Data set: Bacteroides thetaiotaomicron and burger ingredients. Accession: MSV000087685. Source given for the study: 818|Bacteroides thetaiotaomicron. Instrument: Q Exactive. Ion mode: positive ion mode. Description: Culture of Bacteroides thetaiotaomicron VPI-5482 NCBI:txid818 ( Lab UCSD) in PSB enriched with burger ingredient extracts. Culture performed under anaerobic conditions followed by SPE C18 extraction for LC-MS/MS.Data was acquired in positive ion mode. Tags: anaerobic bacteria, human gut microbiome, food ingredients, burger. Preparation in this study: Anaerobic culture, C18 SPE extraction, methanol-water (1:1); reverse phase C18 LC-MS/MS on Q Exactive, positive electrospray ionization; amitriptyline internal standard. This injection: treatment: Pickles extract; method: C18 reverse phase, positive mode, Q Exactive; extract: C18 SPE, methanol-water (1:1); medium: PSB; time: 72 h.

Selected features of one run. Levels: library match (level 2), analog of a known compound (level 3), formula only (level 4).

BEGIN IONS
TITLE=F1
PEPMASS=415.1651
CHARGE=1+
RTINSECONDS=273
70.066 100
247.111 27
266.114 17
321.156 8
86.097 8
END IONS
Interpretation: C17H27N4O6S+; most likely C17H26N4O6S as [M+H]+. No structure assigned. Class: Polypeptides. Confidence 0.96.
Chance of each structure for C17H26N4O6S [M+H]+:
0.21 CSCCC(NC(=O)C1CCCN1C(=O)CNC(=O)C1CCC(=O)N1)C(=O)O (in silico)
0.79 other
Fragment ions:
70.066: C4H8N+
86.097: C5H12N+
247.111: C10H19N2O3S+ (C7H8N2O3 lost)
266.114: C12H16N3O4+ (C5H11NO2S lost)
321.156: C15H21N4O4+ (C2H6O2S lost)

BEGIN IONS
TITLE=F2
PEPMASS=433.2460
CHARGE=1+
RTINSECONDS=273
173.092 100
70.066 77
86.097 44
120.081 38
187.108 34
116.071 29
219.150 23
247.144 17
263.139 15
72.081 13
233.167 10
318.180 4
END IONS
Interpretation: C22H33N4O5+; most likely C22H32N4O5 as [M+H]+. No structure assigned. Confidence 0.98.
Fragment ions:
70.066: C4H8N+
72.081: C4H10N+
86.097: C5H12N+
116.071: C5H10NO2+
120.081: C8H10N+
173.092: C7H13N2O3+
187.108: C8H15N2O3+
219.150: C13H19N2O+
247.144: C14H19N2O2+ (C8H14N2O3 lost)
263.139: C14H19N2O3+ (C8H14N2O2 lost)

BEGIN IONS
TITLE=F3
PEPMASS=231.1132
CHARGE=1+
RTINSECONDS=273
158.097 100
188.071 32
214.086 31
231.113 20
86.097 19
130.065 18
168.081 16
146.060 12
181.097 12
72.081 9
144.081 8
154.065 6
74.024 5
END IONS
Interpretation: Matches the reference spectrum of Tetrahydroharman-3-carboxylic acid. Formula C13H14N2O2, ion [M+H]+, structure CC1NC(C(=O)O)Cc2c1[nH]c1ccccc21. Belongs to Alkaloids and derivatives / Harmala alkaloids.
Fragment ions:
74.024: C2H4NO2+ (C11H11N lost)
130.065: C9H8N+ indolylmethyl (quinolinium)
144.081: C10H10N+ (C3H5NO2 lost)
146.060: C9H8NO+ (C4H7NO lost)
154.065: C11H8N+ (C2H7NO2 lost)
158.097: C11H12N+ (C2H3NO2 lost)
168.081: C12H10N+ (CH5NO2 lost)
188.071: C11H10NO2+ (C2H5N lost)
214.086: C13H12NO2+ (NH3 lost)
231.113: C13H15N2O2+ (precursor)

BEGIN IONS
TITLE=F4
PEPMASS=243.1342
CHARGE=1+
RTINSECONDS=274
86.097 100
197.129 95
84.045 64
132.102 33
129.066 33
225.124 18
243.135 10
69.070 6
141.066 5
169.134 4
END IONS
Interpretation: Composition C11H19N2O4+; not identified further. Class: Carboxylic acids and derivatives. Confidence 1.00.
Fragment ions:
69.070: C5H9+ (C6H10N2O4 lost)
84.045: C4H6NO+ (C7H13NO3 lost)
86.097: C5H12N+ (C6H7NO4 lost)
129.066: C5H9N2O2+ (C6H10O2 lost)
132.102: C6H14NO2+ (C5H5NO2 lost)
141.066: C6H9N2O2+ (C5H10O2 lost)
169.134: C9H17N2O+ (C2H2O3 lost)
197.129: C10H17N2O2+ (CH2O2 lost)
225.124: C11H17N2O3+ (H2O lost)
243.135: C11H19N2O4+ (precursor)

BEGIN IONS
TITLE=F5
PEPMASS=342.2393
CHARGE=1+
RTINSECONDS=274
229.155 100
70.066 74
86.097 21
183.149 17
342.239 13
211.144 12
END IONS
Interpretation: Neutral formula C17H31N3O4 ([M+H]+); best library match diprotin A, SMILES CCC(C)C(N)C(=O)N1CCCC1C(=O)NC(C(=O)O)C(C)CC. No standard was run, so an isomer is possible.
Fragment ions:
70.066: C4H8N+
86.097: C5H12N+
183.149: C10H19N2O+ (C7H13NO3 lost)
211.144: C11H19N2O2+ (C6H13NO2 lost)
229.155: C11H21N2O3+ (C6H11NO lost)
342.239: C17H32N3O4+ (precursor)

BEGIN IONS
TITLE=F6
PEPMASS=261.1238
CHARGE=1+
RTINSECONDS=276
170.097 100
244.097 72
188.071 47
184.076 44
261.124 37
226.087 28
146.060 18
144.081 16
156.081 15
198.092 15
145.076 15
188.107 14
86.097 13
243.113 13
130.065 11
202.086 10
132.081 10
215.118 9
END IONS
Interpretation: Formula only (level 4): ion C14H17N2O3+; adduct uncertain.
Fragment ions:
86.097: C5H12N+ (C9H5NO3 lost)
130.065: C9H8N+ (C5H9NO3 lost)
132.081: C9H10N+ (C5H7NO3 lost)
144.081: C10H10N+ (C4H7NO3 lost)
145.076: C9H9N2+ (C5H8O3 lost)
146.060: C9H8NO+ (C5H9NO2 lost)
156.081: C11H10N+ (C3H7NO3 lost)
170.097: C12H12N+ (C2H5NO3 lost)
184.076: C12H10NO+ (C2H7NO2 lost)
188.071: C11H10NO2+ (C3H7NO lost)
188.107: C12H14NO+ (C2H3NO2 lost)
198.092: C13H12NO+ (CH5NO2 lost)
202.086: C12H12NO2+ (C2H5NO lost)
215.118: C13H15N2O+ (CH2O2 lost)
226.087: C14H12NO2+ (H2O + NH3 lost)
243.113: C14H15N2O2+ (H2O lost)
244.097: C14H14NO3+ (NH3 lost)
261.124: C14H17N2O3+ (precursor)

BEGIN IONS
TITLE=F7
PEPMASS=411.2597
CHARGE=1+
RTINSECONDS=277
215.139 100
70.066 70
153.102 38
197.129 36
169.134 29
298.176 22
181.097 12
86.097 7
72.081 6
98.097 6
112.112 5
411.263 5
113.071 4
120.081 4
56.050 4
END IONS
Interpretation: C20H35N4O5+; most likely C20H34N4O5 as [M+H]+. No structure assigned. Class: Polypeptides. Confidence 0.98.
Fragment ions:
56.050: C3H6N+
70.066: C4H8N+
72.081: C4H10N+
86.097: C5H12N+
98.097: C6H12N+
112.112: C7H14N+
113.071: C5H9N2O+
120.081: C8H10N+
153.102: C8H13N2O+
169.134: C9H17N2O+
181.097: C9H13N2O2+
197.129: C10H17N2O2+
215.139: C10H19N2O3+ (C10H16N2O2 lost)
298.176: C14H24N3O4+ (C6H11NO lost)
411.263: C20H35N4O5+ (precursor)

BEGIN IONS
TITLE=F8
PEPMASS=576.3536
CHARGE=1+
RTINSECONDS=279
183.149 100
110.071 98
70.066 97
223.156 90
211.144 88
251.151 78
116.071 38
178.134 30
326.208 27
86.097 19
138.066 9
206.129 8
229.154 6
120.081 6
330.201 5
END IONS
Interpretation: C28H46N7O6+; most likely C28H45N7O6 as [M+H]+. No structure assigned. Class: Polypeptides. Confidence 1.00.
Chance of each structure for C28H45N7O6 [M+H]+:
0.30 CC(C)CC(NC(=O)C1CCCN1C(=O)C(CC(C)C)NC(=O)C(N)Cc1cnc[nH]1)C(=O)N1CCCC1C(=O)O
0.04 CC(C)CC(N)C(=O)NC(Cc1cnc[nH]1)C(=O)N1CCCC1C(=O)NC(CC(C)C)C(=O)N1CCCC1C(=O)O (in silico)
0.66 other
Fragment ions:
70.066: C4H8N+
86.097: C5H12N+
110.071: C5H8N3+
116.071: C5H10NO2+
120.081: C8H10N+
138.066: C6H8N3O+
178.134: C10H16N3+
183.149: C10H19N2O+
206.129: C11H16N3O+
211.144: C11H19N2O2+
223.156: C11H19N4O+
229.154: C11H21N2O3+
251.151: C12H19N4O2+
326.208: C16H28N3O4+

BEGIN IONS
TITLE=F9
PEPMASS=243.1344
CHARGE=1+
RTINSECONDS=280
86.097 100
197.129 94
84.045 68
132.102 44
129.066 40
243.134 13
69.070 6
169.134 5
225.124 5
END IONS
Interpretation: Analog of Pyroglutamylvaline (CC(C)C(NC(=O)C1CCC(=O)N1)C(=O)O); mass difference +14.0157, +CH2. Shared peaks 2, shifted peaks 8. Likely C11H18N2O4, observed as [M+H]+. Most simply one more CH2 (methylated form or homolog), position undetermined. The link is tentative.
Fragment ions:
69.070: C5H9+ (C6H10N2O4 lost)
84.045: C4H6NO+ (C7H13NO3 lost)
86.097: C5H12N+ (C6H7NO4 lost)
129.066: C5H9N2O2+ (C6H10O2 lost)
132.102: C6H14NO2+ (C5H5NO2 lost)
169.134: C9H17N2O+ (C2H2O3 lost)
197.129: C10H17N2O2+ (CH2O2 lost)
225.124: C11H17N2O3+ (H2O lost)
243.134: C11H19N2O4+ (precursor)

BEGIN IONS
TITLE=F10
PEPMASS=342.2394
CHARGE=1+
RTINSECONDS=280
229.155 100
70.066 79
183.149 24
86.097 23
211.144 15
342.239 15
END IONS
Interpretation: Putatively diprotin A (C17H31N3O4, [M+H]+): CCC(C)C(N)C(=O)N1CCCC1C(=O)NC(C(=O)O)C(C)CC No standard was run, so an isomer is possible. Belongs to Organic acids and derivatives / Carboxylic acids and derivatives.
Fragment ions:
70.066: C4H8N+
86.097: C5H12N+
183.149: C10H19N2O+ (C7H13NO3 lost)
211.144: C11H19N2O2+ (C6H13NO2 lost)
229.155: C11H21N2O3+ (C6H11NO lost)
342.239: C17H32N3O4+ (precursor)

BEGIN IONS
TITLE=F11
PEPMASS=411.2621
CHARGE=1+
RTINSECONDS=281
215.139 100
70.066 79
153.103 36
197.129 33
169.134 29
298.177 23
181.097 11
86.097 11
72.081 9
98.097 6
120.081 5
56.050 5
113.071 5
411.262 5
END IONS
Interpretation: C20H35N4O5+; most likely C20H34N4O5 as [M+H]+. No structure assigned. Class: Polypeptides. Confidence 0.98.
Fragment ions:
56.050: C3H6N+
70.066: C4H8N+
72.081: C4H10N+
86.097: C5H12N+
98.097: C6H12N+
113.071: C5H9N2O+
120.081: C8H10N+
153.103: C8H13N2O+
169.134: C9H17N2O+
181.097: C9H13N2O2+
197.129: C10H17N2O2+
215.139: C10H19N2O3+ (C10H16N2O2 lost)
298.177: C14H24N3O4+ (C6H11NO lost)
411.262: C20H35N4O5+ (precursor)

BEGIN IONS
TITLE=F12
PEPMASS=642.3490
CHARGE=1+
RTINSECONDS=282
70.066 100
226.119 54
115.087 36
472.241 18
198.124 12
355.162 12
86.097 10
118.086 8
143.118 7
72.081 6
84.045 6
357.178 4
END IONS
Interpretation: C28H48N7O10+; most likely C28H47N7O10 as [M+H]+. No structure assigned. Confidence 1.00.
Fragment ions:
70.066: C4H8N+
72.081: C4H10N+
84.045: C4H6NO+
86.097: C5H12N+
115.087: C5H11N2O+
118.086: C5H12NO2+
143.118: C7H15N2O+
198.124: C9H16N3O2+
226.119: C10H16N3O3+
355.162: C15H23N4O6+
357.178: C15H25N4O6+
472.241: C20H34N5O8+ (C8H14N2O2 lost)

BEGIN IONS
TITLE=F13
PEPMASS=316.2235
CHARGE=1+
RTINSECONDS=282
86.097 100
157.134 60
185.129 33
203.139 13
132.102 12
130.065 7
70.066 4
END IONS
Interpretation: C15H30N3O4+; most likely C15H29N3O4 as [M+H]+. No structure assigned. Confidence 1.00.
Chance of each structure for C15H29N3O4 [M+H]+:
0.13 Leu-Ala-Leu, CC(C)CC(N)C(=O)NC(C)C(=O)NC(CC(C)C)C(=O)O
0.87 other
Fragment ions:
70.066: C4H8N+
86.097: C5H12N+
130.065: C9H8N+ (C6H22N2O4 lost)
132.102: C6H14NO2+ (C9H16N2O2 lost)
157.134: C8H17N2O+ (C7H13NO3 lost)
185.129: C9H17N2O2+ (C6H13NO2 lost)
203.139: C9H19N2O3+ (C6H11NO lost)

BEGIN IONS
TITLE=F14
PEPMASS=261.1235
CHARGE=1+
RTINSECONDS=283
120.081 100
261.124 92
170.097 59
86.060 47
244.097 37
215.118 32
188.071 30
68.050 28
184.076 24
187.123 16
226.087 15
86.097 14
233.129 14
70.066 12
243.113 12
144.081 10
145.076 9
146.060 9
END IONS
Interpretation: Composition C14H17N2O3+; not identified further. Class: Carboxylic acids and derivatives. Confidence 0.99.
Fragment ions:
68.050: C4H6N+ (C10H11NO3 lost)
70.066: C4H8N+ (C10H9NO3 lost)
86.060: C4H8NO+ (C10H9NO2 lost)
86.097: C5H12N+ (C9H5NO3 lost)
120.081: C8H10N+ (C6H7NO3 lost)
144.081: C10H10N+ (C4H7NO3 lost)
145.076: C9H9N2+ (C5H8O3 lost)
146.060: C9H8NO+ (C5H9NO2 lost)
170.097: C12H12N+ (C2H5NO3 lost)
184.076: C12H10NO+ (C2H7NO2 lost)
187.123: C12H15N2+ (C2H2O3 lost)
188.071: C11H10NO2+ (C3H7NO lost)
215.118: C13H15N2O+ (CH2O2 lost)
226.087: C14H12NO2+ (H2O + NH3 lost)
233.129: C13H17N2O2+ (CO lost)
243.113: C14H15N2O2+ (H2O lost)
244.097: C14H14NO3+ (NH3 lost)
261.124: C14H17N2O3+ (precursor)

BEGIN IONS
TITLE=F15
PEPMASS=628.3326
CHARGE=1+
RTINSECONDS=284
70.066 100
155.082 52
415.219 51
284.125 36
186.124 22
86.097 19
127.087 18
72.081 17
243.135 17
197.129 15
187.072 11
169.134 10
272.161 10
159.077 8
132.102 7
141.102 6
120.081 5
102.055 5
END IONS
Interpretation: C27H46N7O10+; most likely C27H45N7O10 as [M+H]+. No structure assigned. Confidence 0.93.
Fragment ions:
70.066: C4H8N+
72.081: C4H10N+
86.097: C5H12N+
102.055: C4H8NO2+
120.081: C8H10N+
127.087: C6H11N2O+
132.102: C6H14NO2+
141.102: C7H13N2O+
155.082: C7H11N2O2+
159.077: C6H11N2O3+
169.134: C9H17N2O+
186.124: C8H16N3O2+
187.072: C7H11N2O4+
197.129: C10H17N2O2+
272.161: C12H22N3O4+
284.125: C12H18N3O5+
415.219: C18H31N4O7+

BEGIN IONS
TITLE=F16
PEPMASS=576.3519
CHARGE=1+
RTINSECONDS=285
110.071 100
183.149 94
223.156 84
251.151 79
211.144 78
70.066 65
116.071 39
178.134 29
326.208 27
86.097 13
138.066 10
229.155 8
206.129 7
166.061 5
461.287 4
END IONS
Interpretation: C28H46N7O6+; most likely C28H45N7O6 as [M+H]+. No structure assigned. Class: Polypeptides. Confidence 1.00.
Chance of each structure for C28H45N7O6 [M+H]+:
0.30 CC(C)CC(NC(=O)C1CCCN1C(=O)C(CC(C)C)NC(=O)C(N)Cc1cnc[nH]1)C(=O)N1CCCC1C(=O)O
0.04 CC(C)CC(N)C(=O)NC(Cc1cnc[nH]1)C(=O)N1CCCC1C(=O)NC(CC(C)C)C(=O)N1CCCC1C(=O)O (in silico)
0.66 other
Fragment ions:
70.066: C4H8N+
86.097: C5H12N+
110.071: C5H8N3+
116.071: C5H10NO2+
138.066: C6H8N3O+
166.061: C7H8N3O2+
178.134: C10H16N3+
183.149: C10H19N2O+
206.129: C11H16N3O+
211.144: C11H19N2O2+
223.156: C11H19N4O+
229.155: C11H21N2O3+
251.151: C12H19N4O2+
326.208: C16H28N3O4+
461.287: C23H37N6O4+ (C5H9NO2 lost)

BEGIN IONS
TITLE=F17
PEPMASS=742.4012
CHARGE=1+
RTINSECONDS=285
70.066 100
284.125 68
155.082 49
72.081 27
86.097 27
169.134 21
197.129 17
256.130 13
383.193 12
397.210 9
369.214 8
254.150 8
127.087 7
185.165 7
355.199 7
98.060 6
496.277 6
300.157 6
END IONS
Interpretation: C33H56N7O12+; most likely C33H55N7O12 as [M+H]+. No structure assigned. Confidence 0.97.
Chance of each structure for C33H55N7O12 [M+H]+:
0.43 CCC(C)C(NC(=O)C(CCC(=O)O)NC(=O)CNC(=O)C1CCCN1C(=O)C(N)C(C)C)C(=O)NC(C(=O)NC(CCC(=O)O)C(=O)O)C(C)C
0.03 CC(C)CC(NC(=O)C(CCC(=O)O)NC(=O)CNC(=O)C1CCCN1C(=O)C(N)C(C)C)C(=O)NC(C(=O)NC(CCC(=O)O)C(=O)O)C(C)C (in silico)
0.54 other
Fragment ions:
70.066: C4H8N+
72.081: C4H10N+
86.097: C5H12N+
98.060: C5H8NO+
127.087: C6H11N2O+
155.082: C7H11N2O2+
169.134: C9H17N2O+
185.165: C10H21N2O+
197.129: C10H17N2O2+
254.150: C12H20N3O3+
284.125: C12H18N3O5+
355.199: C16H27N4O5+

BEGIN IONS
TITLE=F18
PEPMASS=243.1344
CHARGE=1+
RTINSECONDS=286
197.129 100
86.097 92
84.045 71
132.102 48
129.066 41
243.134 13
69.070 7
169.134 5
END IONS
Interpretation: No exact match. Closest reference: Pyroglutamylvaline, CC(C)C(NC(=O)C1CCC(=O)N1)C(=O)O ([M+H]+ 229.1183), shifted by +14.0157 (+CH2). 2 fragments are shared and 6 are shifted. That gives C11H18N2O4 ([M+H]+). Probably one more CH2 (methylated form or homolog); the site is not known. The scaffold is a hypothesis. May be an in-source fragment of F15.
Fragment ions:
69.070: C5H9+ (C6H10N2O4 lost)
84.045: C4H6NO+ (C7H13NO3 lost)
86.097: C5H12N+ (C6H7NO4 lost)
129.066: C5H9N2O2+ (C6H10O2 lost)
132.102: C6H14NO2+ (C5H5NO2 lost)
169.134: C9H17N2O+ (C2H2O3 lost)
197.129: C10H17N2O2+ (CH2O2 lost)
243.134: C11H19N2O4+ (precursor)

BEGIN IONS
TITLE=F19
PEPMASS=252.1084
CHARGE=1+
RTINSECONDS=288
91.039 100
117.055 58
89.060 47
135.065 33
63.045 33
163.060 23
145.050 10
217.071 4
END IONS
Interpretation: Composition C9H18NO7+; not identified further. Class: Carboxylic acids and derivatives. Confidence 1.00.
Fragment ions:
63.045: C2H7O2+ (C7H11NO5 lost)
89.060: C4H9O2+ (C5H9NO5 lost)
91.039: C3H7O3+ (C6H11NO4 lost)
117.055: C5H9O3+ (C4H9NO4 lost)
135.065: C5H11O4+ (C4H7NO3 lost)
145.050: C6H9O4+ (C3H9NO3 lost)
163.060: C6H11O5+ (C3H7NO2 lost)
217.071: C9H13O6+ (H2O + NH3 lost)

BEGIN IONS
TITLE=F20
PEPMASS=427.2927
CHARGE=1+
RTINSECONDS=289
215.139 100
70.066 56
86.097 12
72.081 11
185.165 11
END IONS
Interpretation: C21H39N4O5+; most likely C21H38N4O5 as [M+H]+. No structure assigned. Confidence 1.00.
Chance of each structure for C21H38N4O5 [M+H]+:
0.15 CC(C)CC(NC(=O)C(N)C(C)C)C(=O)N1CCCC1C(=O)NC(C(=O)O)C(C)C
0.07 CCC(C)C(NC(=O)C(N)C(C)C)C(=O)N1CCCC1C(=O)NC(C(=O)O)C(C)C (in silico)
0.78 other
Fragment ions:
70.066: C4H8N+
72.081: C4H10N+
86.097: C5H12N+
185.165: C10H21N2O+
215.139: C10H19N2O3+

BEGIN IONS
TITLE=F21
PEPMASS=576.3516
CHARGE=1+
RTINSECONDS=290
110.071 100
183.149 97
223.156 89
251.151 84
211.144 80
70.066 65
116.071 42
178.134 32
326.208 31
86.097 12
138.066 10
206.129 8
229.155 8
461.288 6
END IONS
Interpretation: C28H46N7O6+; most likely C28H45N7O6 as [M+H]+. No structure assigned. Class: Polypeptides. Confidence 1.00.
Chance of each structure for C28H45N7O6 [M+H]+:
0.30 CC(C)CC(NC(=O)C1CCCN1C(=O)C(CC(C)C)NC(=O)C(N)Cc1cnc[nH]1)C(=O)N1CCCC1C(=O)O
0.04 CC(C)CC(N)C(=O)NC(Cc1cnc[nH]1)C(=O)N1CCCC1C(=O)NC(CC(C)C)C(=O)N1CCCC1C(=O)O (in silico)
0.66 other
Fragment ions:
70.066: C4H8N+
86.097: C5H12N+
110.071: C5H8N3+
116.071: C5H10NO2+
138.066: C6H8N3O+
178.134: C10H16N3+
183.149: C10H19N2O+
206.129: C11H16N3O+
211.144: C11H19N2O2+
223.156: C11H19N4O+
229.155: C11H21N2O3+
251.151: C12H19N4O2+
326.208: C16H28N3O4+
461.288: C23H37N6O4+ (C5H9NO2 lost)

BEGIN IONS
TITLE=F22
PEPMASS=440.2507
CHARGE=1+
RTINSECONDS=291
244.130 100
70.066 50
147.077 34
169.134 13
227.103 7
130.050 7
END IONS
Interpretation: C20H34N5O6+; most likely C20H33N5O6 as [M+H]+. No structure assigned. Class: Polypeptides. Confidence 1.00.
Chance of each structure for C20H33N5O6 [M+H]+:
0.22 CC(C)C(NC(=O)C1CCCN1)C(=O)N1CCCC1C(=O)NC(CCC(N)=O)C(=O)O (in silico)
0.78 other
Fragment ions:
70.066: C4H8N+
130.050: C5H8NO3+
147.077: C5H11N2O3+
169.134: C9H17N2O+
227.103: C10H15N2O4+
244.130: C10H18N3O4+ (C10H16N2O2 lost)

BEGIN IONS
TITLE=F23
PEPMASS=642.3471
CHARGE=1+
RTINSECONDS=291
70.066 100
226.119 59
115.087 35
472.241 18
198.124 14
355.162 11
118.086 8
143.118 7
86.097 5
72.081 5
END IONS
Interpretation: C28H48N7O10+; most likely C28H47N7O10 as [M+H]+. No structure assigned. Confidence 1.00.
Fragment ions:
70.066: C4H8N+
72.081: C4H10N+
86.097: C5H12N+
115.087: C5H11N2O+
118.086: C5H12NO2+
143.118: C7H15N2O+
198.124: C9H16N3O2+
226.119: C10H16N3O3+
472.241: C20H34N5O8+ (C8H14N2O2 lost)

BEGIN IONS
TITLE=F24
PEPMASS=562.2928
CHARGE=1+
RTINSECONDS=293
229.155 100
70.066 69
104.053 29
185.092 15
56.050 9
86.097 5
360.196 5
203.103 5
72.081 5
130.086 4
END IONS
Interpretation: C24H44N5O8S+; most likely C24H43N5O8S as [M+H]+. No structure assigned. Confidence 0.96.
Chance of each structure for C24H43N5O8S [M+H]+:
0.07 CSCCC(NC(=O)C(NC(=O)C(N)C(C)O)C(C)O)C(=O)N1CCCC1C(=O)NC(CC(C)C)C(=O)O (in silico)
0.05 CCC(C)C(NC(=O)C1CCCN1C(=O)C(CCSC)NC(=O)C(NC(=O)C(N)C(C)O)C(C)O)C(=O)O (in silico)
0.88 other
Fragment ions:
56.050: C3H6N+
70.066: C4H8N+
72.081: C4H10N+
86.097: C5H12N+
104.053: C4H10NS+
130.086: C6H12NO2+
185.092: C8H13N2O3+
203.103: C8H15N2O4+
229.155: C11H21N2O3+
360.196: C16H30N3O4S+

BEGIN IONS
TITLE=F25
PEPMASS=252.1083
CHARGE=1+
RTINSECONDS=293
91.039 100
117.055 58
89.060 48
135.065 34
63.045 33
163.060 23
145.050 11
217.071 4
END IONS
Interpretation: Composition C9H18NO7+; not identified further. Class: Carboxylic acids and derivatives. Confidence 1.00.
Fragment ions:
63.045: C2H7O2+ (C7H11NO5 lost)
89.060: C4H9O2+ (C5H9NO5 lost)
91.039: C3H7O3+ (C6H11NO4 lost)
117.055: C5H9O3+ (C4H9NO4 lost)
135.065: C5H11O4+ (C4H7NO3 lost)
145.050: C6H9O4+ (C3H9NO3 lost)
163.060: C6H11O5+ (C3H7NO2 lost)
217.071: C9H13O6+ (H2O + NH3 lost)

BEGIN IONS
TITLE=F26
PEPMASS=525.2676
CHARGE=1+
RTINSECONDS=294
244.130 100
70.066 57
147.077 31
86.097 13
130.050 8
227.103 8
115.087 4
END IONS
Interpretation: Composition C23H37N6O8+; not identified further. Confidence 0.94.
Fragment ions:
70.066: C4H8N+
86.097: C5H12N+
115.087: C5H11N2O+
130.050: C5H8NO3+
147.077: C5H11N2O3+
227.103: C10H15N2O4+
244.130: C10H18N3O4+

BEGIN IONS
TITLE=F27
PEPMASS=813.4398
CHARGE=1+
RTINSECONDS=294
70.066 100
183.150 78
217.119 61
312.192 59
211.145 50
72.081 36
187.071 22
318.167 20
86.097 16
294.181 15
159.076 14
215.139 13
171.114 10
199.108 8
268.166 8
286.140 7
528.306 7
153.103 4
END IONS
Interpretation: C36H61N8O13+; most likely C36H60N8O13 as [M+H]+. No structure assigned. Class: Polypeptides. Confidence 0.98.
Fragment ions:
70.066: C4H8N+
72.081: C4H10N+
86.097: C5H12N+
153.103: C8H13N2O+
159.076: C6H11N2O3+
171.114: C8H15N2O2+
183.150: C10H19N2O+
187.071: C7H11N2O4+
199.108: C9H15N2O3+
211.145: C11H19N2O2+
215.139: C10H19N2O3+
217.119: C9H17N2O4+
268.166: C13H22N3O3+
286.140: C12H20N3O5+
294.181: C15H24N3O3+
312.192: C15H26N3O4+

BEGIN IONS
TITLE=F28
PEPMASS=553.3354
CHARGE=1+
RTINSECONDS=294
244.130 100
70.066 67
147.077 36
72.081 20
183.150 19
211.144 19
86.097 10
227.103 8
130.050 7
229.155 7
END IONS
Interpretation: C26H45N6O7+; most likely C26H44N6O7 as [M+H]+. No structure assigned. Confidence 0.99.
Chance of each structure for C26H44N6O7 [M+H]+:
0.54 CC(C)CC(N)C(=O)N1CCCC1C(=O)NC(C(=O)N1CCCC1C(=O)NC(CCC(N)=O)C(=O)O)C(C)C
0.46 other
Fragment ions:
70.066: C4H8N+
72.081: C4H10N+
86.097: C5H12N+
130.050: C5H8NO3+
147.077: C5H11N2O3+
183.150: C10H19N2O+
211.144: C11H19N2O2+
227.103: C10H15N2O4+
229.155: C11H21N2O3+
244.130: C10H18N3O4+

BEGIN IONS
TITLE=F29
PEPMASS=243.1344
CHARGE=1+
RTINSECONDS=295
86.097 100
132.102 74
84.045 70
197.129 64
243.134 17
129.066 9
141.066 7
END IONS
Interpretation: Composition C11H19N2O4+; not identified further. Class: Carboxylic acids and derivatives. Confidence 1.00.
Fragment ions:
84.045: C4H6NO+ (C7H13NO3 lost)
86.097: C5H12N+ (C6H7NO4 lost)
129.066: C5H9N2O2+ (C6H10O2 lost)
132.102: C6H14NO2+ (C5H5NO2 lost)
141.066: C6H9N2O2+ (C5H10O2 lost)
197.129: C10H17N2O2+ (CH2O2 lost)
243.134: C11H19N2O4+ (precursor)
